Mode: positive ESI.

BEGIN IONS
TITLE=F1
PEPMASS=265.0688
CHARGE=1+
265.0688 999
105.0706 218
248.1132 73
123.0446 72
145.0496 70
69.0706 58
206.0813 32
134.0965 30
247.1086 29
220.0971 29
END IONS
Likely formula C11H14O6 ([M+Na]+, ion C11H14NaO6+). Likely class: Organooxygen compounds. Another ion of the same compound would help confirm this. It comes off at 2.7 min.
Peak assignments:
- 69.0706 = C5H9+ loss of C6H5NaO6
- 105.0706 = C8H9+ loss of C3H5NaO6
- 123.0446 = C7H7O2+ loss of C4H7NaO4
- 145.0496 = C6H9O4+ loss of C5H5NaO2
- 265.0688 = C11H14NaO6+ precursor

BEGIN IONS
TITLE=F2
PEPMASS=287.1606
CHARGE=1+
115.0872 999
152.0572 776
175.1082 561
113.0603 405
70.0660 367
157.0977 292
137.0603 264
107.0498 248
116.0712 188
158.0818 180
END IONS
Likely formula C13H22N2O5 ([M+H]+, ion C13H23N2O5+). It comes off at 2.6 min.
Peak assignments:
- 70.0660 = C4H8N+
- 107.0498 = C7H7O+ loss of C6H16N2O4
- 113.0603 = C6H9O2+ loss of C7H14N2O3
- 115.0872 = C5H11N2O+ loss of C8H12O4
- 116.0712 = C5H10NO2+ loss of C8H13NO3
- 137.0603 = C8H9O2+ loss of C5H14N2O3
- 157.0977 = C7H13N2O2+ loss of C6H10O3
- 158.0818 = C7H12NO3+ loss of C6H11NO2
- 175.1082 = C7H15N2O3+ loss of C6H8O2

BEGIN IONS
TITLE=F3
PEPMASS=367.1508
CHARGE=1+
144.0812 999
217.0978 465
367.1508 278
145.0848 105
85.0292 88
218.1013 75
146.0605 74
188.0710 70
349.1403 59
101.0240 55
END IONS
Likely formula C17H22N2O7 ([M+H]+, ion C17H23N2O7+). It comes off at 2.4 min.
Peak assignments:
- 85.0292 = C4H5O2+
- 101.0240 = C4H5O3+
- 144.0812 = C10H10N+
- 146.0605 = C9H8NO+
- 188.0710 = C11H10NO2+ loss of C6H13NO5
- 217.0978 = C12H13N2O2+ loss of C5H10O5
- 349.1403 = C17H21N2O6+ loss of H2O
- 367.1508 = C17H23N2O7+ precursor

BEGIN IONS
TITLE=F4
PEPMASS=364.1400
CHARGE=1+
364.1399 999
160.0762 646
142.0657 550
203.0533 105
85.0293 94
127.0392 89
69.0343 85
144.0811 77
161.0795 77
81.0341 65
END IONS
Likely formula C18H21NO7 ([M+H]+, ion C18H22NO7+). Likely class: Quinolines and derivatives. It comes off at 2.7 min.
Candidates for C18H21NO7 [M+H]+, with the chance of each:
- CC(=O)OCC1OC(OCc2cnc3ccccc3c2)C(O)C(O)C1O (in silico): 0.08
- CC(=O)OCC1OC(OCc2ccc3cccnc3c2)C(O)C(O)C1O (in silico): 0.03
- not listed: 0.89
Peak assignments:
- 69.0343 = C4H5O+
- 81.0341 = C5H5O+
- 85.0293 = C4H5O2+
- 127.0392 = C6H7O3+
- 142.0657 = C10H8N+
- 144.0811 = C10H10N+
- 160.0762 = C10H10NO+
- 364.1399 = C18H22NO7+ precursor

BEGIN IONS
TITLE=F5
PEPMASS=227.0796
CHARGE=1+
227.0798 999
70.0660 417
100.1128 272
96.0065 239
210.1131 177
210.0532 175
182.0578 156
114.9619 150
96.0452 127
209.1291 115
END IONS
Composition C11H12N2NaO2+; not identified further. Another ion of the same compound would help confirm this. It comes off at 2.6 min.
Peak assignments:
- 70.0660 = C4H8N+ loss of C7H4NNaO2
- 96.0065 = C2H3NNaO2+ loss of C9H9N
- 96.0452 = C5H6NO+ loss of C6H6NNaO
- 182.0578 = C10H9NNaO+ loss of CH3NO
- 210.0532 = C11H9NNaO2+ loss of NH3
- 227.0798 = C11H12N2NaO2+ precursor

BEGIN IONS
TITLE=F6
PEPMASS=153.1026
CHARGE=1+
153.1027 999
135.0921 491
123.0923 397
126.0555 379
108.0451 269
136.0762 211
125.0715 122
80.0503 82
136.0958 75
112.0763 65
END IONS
Composition C8H13N2O+; not identified further. It comes off at 2.4 min.
Peak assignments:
- 80.0503 = C5H6N+ loss of C3H7NO
- 108.0451 = C6H6NO+ loss of C2H7N
- 112.0763 = C6H10NO+ loss of C2H3N
- 123.0923 = C7H11N2+ loss of CH2O
- 125.0715 = C6H9N2O+ loss of C2H4
- 135.0921 = C8H11N2+ loss of H2O
- 136.0762 = C8H10NO+ loss of NH3
- 153.1027 = C8H13N2O+ precursor

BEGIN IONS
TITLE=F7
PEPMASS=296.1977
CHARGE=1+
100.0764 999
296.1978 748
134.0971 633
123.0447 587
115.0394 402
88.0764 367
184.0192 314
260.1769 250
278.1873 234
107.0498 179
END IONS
Composition C15H26N3O3+; not identified further. It comes off at 2.2 min.
Peak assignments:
- 88.0764 = C4H10NO+
- 100.0764 = C5H10NO+ loss of C10H16N2O2
- 107.0498 = C7H7O+ loss of C8H19N3O2
- 115.0394 = C5H7O3+ loss of C10H19N3
- 123.0447 = C7H7O2+ loss of C8H19N3O
- 134.0971 = C9H12N+ loss of C6H14N2O3
- 260.1769 = C15H22N3O+ loss of 2 H2O
- 278.1873 = C15H24N3O2+ loss of H2O
- 296.1978 = C15H26N3O3+ precursor

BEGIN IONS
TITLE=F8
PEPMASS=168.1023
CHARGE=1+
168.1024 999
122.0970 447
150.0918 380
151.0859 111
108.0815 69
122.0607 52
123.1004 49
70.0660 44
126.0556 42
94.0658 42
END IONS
Composition C9H14NO2+; not identified further. It comes off at 2.2 min.
Peak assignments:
- 70.0660 = C4H8N+ loss of C5H6O2
- 94.0658 = C6H8N+ loss of C3H6O2
- 108.0815 = C7H10N+ loss of C2H4O2
- 122.0607 = C7H8NO+ loss of C2H6O
- 122.0970 = C8H12N+ loss of CH2O2
- 126.0556 = C6H8NO2+ loss of C3H6
- 150.0918 = C9H12NO+ loss of H2O
- 168.1024 = C9H14NO2+ precursor

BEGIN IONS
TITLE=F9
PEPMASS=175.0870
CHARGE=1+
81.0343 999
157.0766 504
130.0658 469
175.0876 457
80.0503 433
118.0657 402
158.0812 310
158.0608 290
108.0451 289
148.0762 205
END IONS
Composition C10H11N2O+; not identified further. It comes off at 2.8 min.
Peak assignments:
- 80.0503 = C5H6N+ loss of C5H5NO
- 81.0343 = C5H5O+ loss of C5H6N2
- 108.0451 = C6H6NO+ loss of C4H5N
- 118.0657 = C8H8N+ loss of C2H3NO
- 130.0658 = C9H8N+ loss of CH3NO
- 148.0762 = C9H10NO+ loss of HCN
- 157.0766 = C10H9N2+ loss of H2O
- 158.0608 = C10H8NO+ loss of NH3
- 175.0876 = C10H11N2O+ precursor

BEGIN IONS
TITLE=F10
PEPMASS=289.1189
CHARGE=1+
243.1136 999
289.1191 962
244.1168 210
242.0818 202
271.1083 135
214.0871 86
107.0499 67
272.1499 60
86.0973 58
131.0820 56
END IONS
Likely formula C15H16N2O4 ([M+H]+, ion C15H17N2O4+). It comes off at 1.9 min.
Peak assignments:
- 86.0973 = C5H12N+
- 107.0499 = C7H7O+ loss of C8H10N2O3
- 131.0820 = C5H11N2O2+ loss of C10H6O2
- 214.0871 = C13H12NO2+ loss of C2H5NO2
- 242.0818 = C14H12NO3+ loss of CH5NO
- 243.1136 = C14H15N2O2+ loss of CH2O2
- 271.1083 = C15H15N2O3+ loss of H2O
- 289.1191 = C15H17N2O4+ precursor

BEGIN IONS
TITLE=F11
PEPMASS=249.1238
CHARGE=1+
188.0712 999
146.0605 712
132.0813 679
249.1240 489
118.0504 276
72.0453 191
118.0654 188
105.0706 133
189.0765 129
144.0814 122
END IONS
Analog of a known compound (CC(NC(Cc1c[nH]c2ccccc12)C(=O)O)C(O)O); mass difference -30.0106, -CH2O. Ion C13H17N2O3+, neutral C13H16N2O3. The link is tentative. It comes off at 2.5 min.
Peak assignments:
- 72.0453 = C3H6NO+ loss of C10H11NO2
- 118.0504 = C4H8NO3+ loss of C9H9N
- 118.0654 = C8H8N+ loss of C5H9NO3
- 132.0813 = C9H10N+ loss of C4H7NO3
- 144.0814 = C10H10N+ loss of C3H7NO3
- 146.0605 = C9H8NO+ loss of C4H9NO2
- 188.0712 = C11H10NO2+ loss of C2H7NO
- 249.1240 = C13H17N2O3+ precursor

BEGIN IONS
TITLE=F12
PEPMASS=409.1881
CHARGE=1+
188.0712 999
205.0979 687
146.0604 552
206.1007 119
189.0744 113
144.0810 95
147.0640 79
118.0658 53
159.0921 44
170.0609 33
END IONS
Composition C22H25N4O4+; not identified further. Likely class: Indoles and derivatives. It comes off at 2.6 min.
Peak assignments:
- 118.0658 = C8H8N+
- 144.0810 = C10H10N+
- 146.0604 = C9H8NO+
- 159.0921 = C10H11N2+
- 188.0712 = C11H10NO2+
- 205.0979 = C11H13N2O2+

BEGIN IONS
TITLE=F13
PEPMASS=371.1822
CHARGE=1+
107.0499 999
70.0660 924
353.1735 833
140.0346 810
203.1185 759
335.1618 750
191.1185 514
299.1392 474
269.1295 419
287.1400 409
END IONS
Likely formula C17H26N2O7 ([M+H]+, ion C17H27N2O7+). It comes off at 1.9 min.
Peak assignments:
- 70.0660 = C4H8N+
- 107.0499 = C7H7O+
- 140.0346 = C6H6NO3+
- 191.1185 = C11H15N2O+ loss of C6H12O6
- 203.1185 = C12H15N2O+ loss of C5H12O6
- 269.1295 = C16H17N2O2+ loss of CH10O5
- 287.1400 = C16H19N2O3+ loss of CH8O4
- 335.1618 = C17H23N2O5+ loss of 2 H2O
- 353.1735 = C17H25N2O6+ loss of H2O

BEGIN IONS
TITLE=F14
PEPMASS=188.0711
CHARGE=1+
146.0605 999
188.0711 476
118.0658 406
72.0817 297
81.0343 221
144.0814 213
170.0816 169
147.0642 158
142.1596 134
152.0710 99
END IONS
Composition C11H10NO2+; not identified further. May be an in-source fragment of F11. It comes off at 2.5 min.
Peak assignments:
- 81.0343 = C5H5O+ loss of C6H5NO
- 118.0658 = C8H8N+ loss of C3H2O2
- 144.0814 = C10H10N+ loss of CO2
- 146.0605 = C9H8NO+ loss of C2H2O
- 188.0711 = C11H10NO2+ precursor

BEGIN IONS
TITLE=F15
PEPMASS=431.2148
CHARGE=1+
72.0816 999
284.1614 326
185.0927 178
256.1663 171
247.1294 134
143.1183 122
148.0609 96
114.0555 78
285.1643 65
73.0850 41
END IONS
Likely formula C18H30N4O8 ([M+H]+, ion C18H31N4O8+). It comes off at 2.0 min.
Candidates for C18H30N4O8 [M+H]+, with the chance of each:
- CC(=O)NC(C)C(=O)NC(C)C(=O)NC(C(=O)NC(CCC(=O)O)C(=O)O)C(C)C (in silico): 0.19
- not listed: 0.81
Peak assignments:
- 72.0816 = C4H10N+
- 114.0555 = C5H8NO2+
- 143.1183 = C7H15N2O+
- 148.0609 = C5H10NO4+
- 185.0927 = C8H13N2O3+
- 247.1294 = C10H19N2O5+ loss of C8H12N2O3
- 256.1663 = C12H22N3O3+ loss of C6H9NO5
- 284.1614 = C13H22N3O4+ loss of C5H9NO4

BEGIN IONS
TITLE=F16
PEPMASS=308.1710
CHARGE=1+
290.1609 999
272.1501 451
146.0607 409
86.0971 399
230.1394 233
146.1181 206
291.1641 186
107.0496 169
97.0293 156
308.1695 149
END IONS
Likely formula C13H25NO7 ([M+H]+, ion C13H26NO7+). It comes off at 1.9 min.
Peak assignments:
- 86.0971 = C5H12N+
- 97.0293 = C5H5O2+
- 107.0496 = C7H7O+
- 146.0607 = C9H8NO+ loss of C4H18O6
- 146.1181 = C7H16NO2+ loss of C6H10O5
- 230.1394 = C11H20NO4+ loss of C2H6O3
- 272.1501 = C13H22NO5+ loss of 2 H2O
- 290.1609 = C13H24NO6+ loss of H2O
- 308.1695 = C13H26NO7+ precursor

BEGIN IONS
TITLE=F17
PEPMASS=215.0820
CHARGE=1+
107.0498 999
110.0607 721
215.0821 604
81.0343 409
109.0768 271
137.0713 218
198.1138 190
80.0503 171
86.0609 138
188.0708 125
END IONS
Composition C12H11N2O2+; not identified further. It comes off at 2.4 min.
Peak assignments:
- 80.0503 = C5H6N+ loss of C7H5NO2
- 81.0343 = C5H5O+ loss of C7H6N2O
- 107.0498 = C7H7O+ loss of C5H4N2O
- 110.0607 = C6H8NO+ loss of C6H3NO
- 188.0708 = C11H10NO2+ loss of HCN
- 215.0821 = C12H11N2O2+ precursor

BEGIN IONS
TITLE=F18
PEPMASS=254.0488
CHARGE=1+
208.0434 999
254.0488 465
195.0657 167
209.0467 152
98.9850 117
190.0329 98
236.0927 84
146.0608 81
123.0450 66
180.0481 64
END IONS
Likely formula C11H11NO4S ([M+H]+, ion C11H12NO4S+). It comes off at 2.2 min.
Peak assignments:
- 123.0450 = C7H7O2+ loss of C4H5NO2S
- 146.0608 = C9H8NO+ loss of C2H4O3S
- 180.0481 = C9H10NOS+ loss of C2H2O3
- 190.0329 = C10H8NOS+ loss of CH2O2 + H2O
- 195.0657 = C10H11O4+ loss of CHNS
- 208.0434 = C10H10NO2S+ loss of CH2O2
- 254.0488 = C11H12NO4S+ precursor

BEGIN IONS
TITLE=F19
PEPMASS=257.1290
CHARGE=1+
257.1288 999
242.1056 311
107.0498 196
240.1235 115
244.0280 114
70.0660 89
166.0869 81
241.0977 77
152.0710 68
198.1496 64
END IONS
Composition C15H17N2O2+; not identified further. It comes off at 2.0 min.
Peak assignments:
- 70.0660 = C4H8N+ loss of C11H9NO2
- 107.0498 = C7H7O+ loss of C8H10N2O
- 152.0710 = C8H10NO2+ loss of C7H7N
- 166.0869 = C9H12NO2+ loss of C6H5N
- 241.0977 = C14H13N2O2+ loss of CH4
- 242.1056 = C14H14N2O2+•
- 257.1288 = C15H17N2O2+ precursor

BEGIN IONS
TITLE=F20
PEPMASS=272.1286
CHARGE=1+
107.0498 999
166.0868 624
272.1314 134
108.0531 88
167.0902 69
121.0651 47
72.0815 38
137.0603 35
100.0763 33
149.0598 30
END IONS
Likely formula C16H17NO3 ([M+H]+, ion C16H18NO3+). It comes off at 2.2 min.
Candidates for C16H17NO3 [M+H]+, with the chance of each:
- Oc1ccc(CN2CCc3cc(O)c(O)cc3C2)cc1 (in silico): 0.09
- 2-[(4-hydroxyphenyl)methylamino]-3-phenylpropanoic acid, O=C(O)C(Cc1ccccc1)NCc1ccc(O)cc1: 0.04
- not listed: 0.87
Peak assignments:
- 107.0498 = C7H7O+ loss of C9H11NO2
- 121.0651 = C8H9O+ loss of C8H9NO2
- 166.0868 = C9H12NO2+ loss of C7H6O
- 272.1314 = C16H18NO3+ precursor

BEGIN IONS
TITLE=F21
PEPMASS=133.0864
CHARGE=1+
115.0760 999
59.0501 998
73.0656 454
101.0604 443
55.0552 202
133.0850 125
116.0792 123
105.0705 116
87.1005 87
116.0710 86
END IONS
Likely formula C6H12O3 ([M+H]+, ion C6H13O3+). It comes off at 2.6 min.
Peak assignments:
- 55.0552 = C4H7+ loss of C2H6O3
- 59.0501 = C3H7O+ loss of C3H6O2
- 73.0656 = C4H9O+ loss of C2H4O2
- 101.0604 = C5H9O2+ loss of CH4O
- 115.0760 = C6H11O2+ loss of H2O

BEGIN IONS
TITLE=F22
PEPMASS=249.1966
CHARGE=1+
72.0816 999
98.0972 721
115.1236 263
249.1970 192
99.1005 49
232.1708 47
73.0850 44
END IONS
Likely formula C15H24N2O ([M+H]+, ion C15H25N2O+). It comes off at 2.1 min.
Peak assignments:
- 72.0816 = C4H10N+ loss of C11H15NO
- 98.0972 = C6H12N+ loss of C9H13NO
- 115.1236 = C6H15N2+ loss of C9H10O
- 232.1708 = C15H22NO+ loss of NH3
- 249.1970 = C15H25N2O+ precursor

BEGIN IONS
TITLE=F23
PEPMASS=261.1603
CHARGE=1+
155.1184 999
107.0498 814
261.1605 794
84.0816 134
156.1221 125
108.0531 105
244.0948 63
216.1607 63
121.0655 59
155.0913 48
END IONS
Composition C15H21N2O2+; not identified further. It comes off at 2.3 min.
Peak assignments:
- 84.0816 = C5H10N+ loss of C10H11NO2
- 107.0498 = C7H7O+ loss of C8H14N2O
- 121.0655 = C8H9O+ loss of C7H12N2O
- 155.1184 = C8H15N2O+ loss of C7H6O
- 261.1605 = C15H21N2O2+ precursor

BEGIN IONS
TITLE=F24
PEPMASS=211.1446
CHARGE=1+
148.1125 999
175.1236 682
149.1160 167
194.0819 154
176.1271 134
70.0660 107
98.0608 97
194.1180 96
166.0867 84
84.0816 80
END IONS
Composition C11H19N2O2+; not identified further. It comes off at 2.1 min.
Peak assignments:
- 70.0660 = C4H8N+ loss of C7H11NO2
- 84.0816 = C5H10N+ loss of C6H9NO2
- 98.0608 = C5H8NO+ loss of C6H11NO
- 148.1125 = C10H14N+ loss of CH5NO2
- 166.0867 = C9H12NO2+ loss of C2H7N
- 175.1236 = C11H15N2+ loss of 2 H2O
- 194.1180 = C11H16NO2+ loss of NH3

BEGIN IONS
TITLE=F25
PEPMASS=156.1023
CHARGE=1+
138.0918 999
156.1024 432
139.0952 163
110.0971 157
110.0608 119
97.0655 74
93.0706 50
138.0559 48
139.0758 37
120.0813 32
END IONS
Likely formula C8H13NO2 ([M+H]+, ion C8H14NO2+). It comes off at 2.2 min.
Peak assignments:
- 93.0706 = C7H9+ loss of CH5NO2
- 97.0655 = C6H9O+ loss of C2H5NO
- 110.0608 = C6H8NO+ loss of C2H6O
- 110.0971 = C7H12N+ loss of CH2O2
- 138.0918 = C8H12NO+ loss of H2O
- 156.1024 = C8H14NO2+ precursor

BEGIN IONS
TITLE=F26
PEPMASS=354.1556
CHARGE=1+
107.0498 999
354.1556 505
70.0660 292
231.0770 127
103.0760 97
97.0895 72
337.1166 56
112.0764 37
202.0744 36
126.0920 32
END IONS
Ion formula probably C17H24NO7+. It comes off at 2.1 min.
Peak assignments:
- 70.0660 = C4H8N+
- 103.0760 = C5H11O2+
- 107.0498 = C7H7O+
- 354.1556 = C17H24NO7+ precursor

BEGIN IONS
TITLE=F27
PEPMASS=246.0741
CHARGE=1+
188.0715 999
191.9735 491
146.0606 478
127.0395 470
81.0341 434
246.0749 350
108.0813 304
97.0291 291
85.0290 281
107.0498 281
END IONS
Composition C11H13NNaO4+; not identified further. Another ion of the same compound would help confirm this. It comes off at 2.8 min.
Peak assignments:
- 81.0341 = C5H5O+ loss of C6H8NNaO3
- 85.0290 = C4H5O2+ loss of C7H8NNaO2
- 97.0291 = C5H5O2+ loss of C6H8NNaO2
- 107.0498 = C7H7O+ loss of C4H6NNaO3
- 108.0813 = C7H10N+ loss of C4H3NaO4
- 127.0395 = C6H7O3+ loss of C5H6NNaO
- 146.0606 = C9H8NO+ loss of C2H5NaO3
- 188.0715 = C11H10NO2+ loss of H3NaO2
- 246.0749 = C11H13NNaO4+ precursor

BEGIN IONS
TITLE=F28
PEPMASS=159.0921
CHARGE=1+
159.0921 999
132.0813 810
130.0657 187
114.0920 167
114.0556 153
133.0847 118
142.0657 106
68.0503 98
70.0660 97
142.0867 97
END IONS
Likely formula C10H10N2 ([M+H]+, ion C10H11N2+). It comes off at 2.6 min.
Candidates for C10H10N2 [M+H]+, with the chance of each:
- 1,5-Naphthalenediamine, Nc1cccc2c(N)cccc12: 0.34
- not listed: 0.66
Peak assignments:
- 68.0503 = C4H6N+ loss of C6H5N
- 70.0660 = C4H8N+ loss of C6H3N
- 130.0657 = C9H8N+ loss of CH3N
- 132.0813 = C9H10N+ loss of HCN
- 142.0657 = C10H8N+ loss of NH3
- 159.0921 = C10H11N2+ precursor

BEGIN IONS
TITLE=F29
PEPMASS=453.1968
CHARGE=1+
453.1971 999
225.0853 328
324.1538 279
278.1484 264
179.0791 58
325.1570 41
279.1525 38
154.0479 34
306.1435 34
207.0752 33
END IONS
Likely formula C18H30N4O8 ([M+Na]+, ion C18H30N4NaO8+). It comes off at 2.0 min.
Peak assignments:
- 154.0479 = C5H9NNaO3+
- 207.0752 = C8H12N2NaO3+
- 225.0853 = C8H14N2NaO4+
- 278.1484 = C12H21N3NaO3+ loss of C6H9NO5
- 306.1435 = C13H21N3NaO4+ loss of C5H9NO4
- 324.1538 = C13H23N3NaO5+ loss of C5H7NO3
- 453.1971 = C18H30N4NaO8+ precursor

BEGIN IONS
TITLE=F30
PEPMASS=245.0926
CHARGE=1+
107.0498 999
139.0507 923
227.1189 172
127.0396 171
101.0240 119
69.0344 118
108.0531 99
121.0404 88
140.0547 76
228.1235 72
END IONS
Likely formula C13H12N2O3 ([M+H]+, ion C13H13N2O3+). It comes off at 2.1 min.
Peak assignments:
- 69.0344 = C4H5O+ loss of C9H8N2O2
- 101.0240 = C4H5O3+ loss of C9H8N2
- 107.0498 = C7H7O+ loss of C6H6N2O2
- 121.0404 = C6H5N2O+ loss of C7H8O2
- 127.0396 = C6H7O3+ loss of C7H6N2
- 139.0507 = C6H7N2O2+ loss of C7H6O

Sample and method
Organism or sample type: Cyrtopodium glutiniferum
Acquired on: Q Exactive Plus
Preparation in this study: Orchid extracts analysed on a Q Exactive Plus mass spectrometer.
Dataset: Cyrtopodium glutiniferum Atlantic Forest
